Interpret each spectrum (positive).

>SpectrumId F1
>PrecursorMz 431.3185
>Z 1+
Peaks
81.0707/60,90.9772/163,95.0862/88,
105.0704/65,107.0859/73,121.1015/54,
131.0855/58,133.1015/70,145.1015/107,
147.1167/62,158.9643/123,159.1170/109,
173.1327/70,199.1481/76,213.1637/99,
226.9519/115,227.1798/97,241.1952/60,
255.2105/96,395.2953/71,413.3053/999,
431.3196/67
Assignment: The ion is best explained as C27H43O4+. Eluted at 406 s.
Peaks: m/z 81.0707 C6H9+; m/z 95.0862 C7H11+; m/z 105.0704 C8H9+; m/z 107.0859 C8H11+; m/z 121.1015 C9H13+; m/z 131.0855 C10H11+; m/z 133.1015 C10H13+; m/z 145.1015 C11H13+; m/z 147.1167 C11H15+; m/z 159.1170 C12H15+; m/z 173.1327 C13H17+; m/z 199.1481 C15H19+; m/z 213.1637 C16H21+; m/z 227.1798 C17H23+; m/z 241.1952 C18H25+; m/z 255.2105 C19H27+; m/z 395.2953 C27H39O2+; m/z 413.3053 C27H41O3+; m/z 431.3196 C27H43O4+ precursor

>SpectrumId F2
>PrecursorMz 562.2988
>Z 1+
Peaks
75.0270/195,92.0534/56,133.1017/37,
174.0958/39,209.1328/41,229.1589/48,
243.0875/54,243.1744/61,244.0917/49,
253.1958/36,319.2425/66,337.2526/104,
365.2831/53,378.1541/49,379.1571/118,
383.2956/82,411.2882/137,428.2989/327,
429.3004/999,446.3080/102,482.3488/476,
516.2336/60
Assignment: Unassigned. Eluted at 409 s.

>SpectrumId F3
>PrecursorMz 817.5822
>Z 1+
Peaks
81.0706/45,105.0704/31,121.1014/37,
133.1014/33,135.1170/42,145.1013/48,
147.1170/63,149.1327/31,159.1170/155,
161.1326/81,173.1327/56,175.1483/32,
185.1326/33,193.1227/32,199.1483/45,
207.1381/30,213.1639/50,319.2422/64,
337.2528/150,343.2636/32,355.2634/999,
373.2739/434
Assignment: Composition C48H81O10+; not identified further. Class: Steroids and steroid derivatives. (p = 1.00). Eluted at 412 s.
Possible structures for C24H40O5 [2M+H]+ (probability): Muricholic acid, CC(CCC(=O)O)C1CCC2C3C(O)C(O)C4CC(O)CCC4(C)C3CCC12C 30%; something else 70%
Peaks: m/z 81.0706 C6H9+; m/z 135.1170 C10H15+; m/z 145.1013 C11H13+; m/z 147.1170 C11H15+; m/z 159.1170 C12H15+; m/z 161.1326 C12H17+; m/z 173.1327 C13H17+; m/z 199.1483 C15H19+; m/z 213.1639 C16H21+; m/z 319.2422 C24H31+; m/z 337.2528 C24H33O+; m/z 355.2634 C24H35O2+; m/z 373.2739 C24H37O3+

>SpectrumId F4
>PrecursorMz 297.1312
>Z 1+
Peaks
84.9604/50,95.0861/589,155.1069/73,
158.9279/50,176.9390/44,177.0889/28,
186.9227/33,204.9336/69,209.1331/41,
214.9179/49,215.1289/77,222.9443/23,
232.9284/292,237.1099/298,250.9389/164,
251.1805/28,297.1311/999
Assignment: C13H22NaO6+; most likely C13H22O6 as [M+Na]+. No structure assigned. Class: Carboxylic acids and derivatives. (p = 0.99). Eluted at 417 s.
Possible structures for C13H22O6 [M+Na]+ (probability): 2,2-bis(acetyloxymethyl)pentyl acetate, CCCC(COC(C)=O)(COC(C)=O)COC(C)=O 14%; 4,7-diacetyloxyheptyl acetate, CC(=O)OCCCC(CCCOC(C)=O)OC(C)=O 6%; (3,5-diacetyloxy-2,4-dimethylpentyl) acetate, CC(=O)OCC(C)C(OC(C)=O)C(C)COC(C)=O 6%; CCCCC(OC(C)=O)C(COC(C)=O)OC(C)=O (in silico) 6%; something else 68%
Peaks: m/z 95.0861 C7H11+; m/z 155.1069 C9H15O2+; m/z 177.0889 C9H14NaO2+; m/z 215.1289 C11H19O4+; m/z 237.1099 C11H18NaO4+; m/z 297.1311 C13H22NaO6+ precursor

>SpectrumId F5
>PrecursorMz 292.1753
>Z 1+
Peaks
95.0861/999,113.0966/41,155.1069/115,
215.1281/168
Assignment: C13H26NO6+; most likely C13H22O6 as [M+NH4]+. No structure assigned. Class: Carboxylic acids and derivatives. (p = 1.00). Eluted at 418 s.
Peaks: m/z 95.0861 C7H11+; m/z 113.0966 C7H13O+; m/z 155.1069 C9H15O2+; m/z 215.1281 C11H19O4+

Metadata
Source: Mus musculus
MS platform: Q Exactive
Treatment: iron-deficient diet
Method: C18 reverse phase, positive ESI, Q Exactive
Time: day 75
Material: feces
Extract: methanol-water (4:1)
Health: healthy
Project: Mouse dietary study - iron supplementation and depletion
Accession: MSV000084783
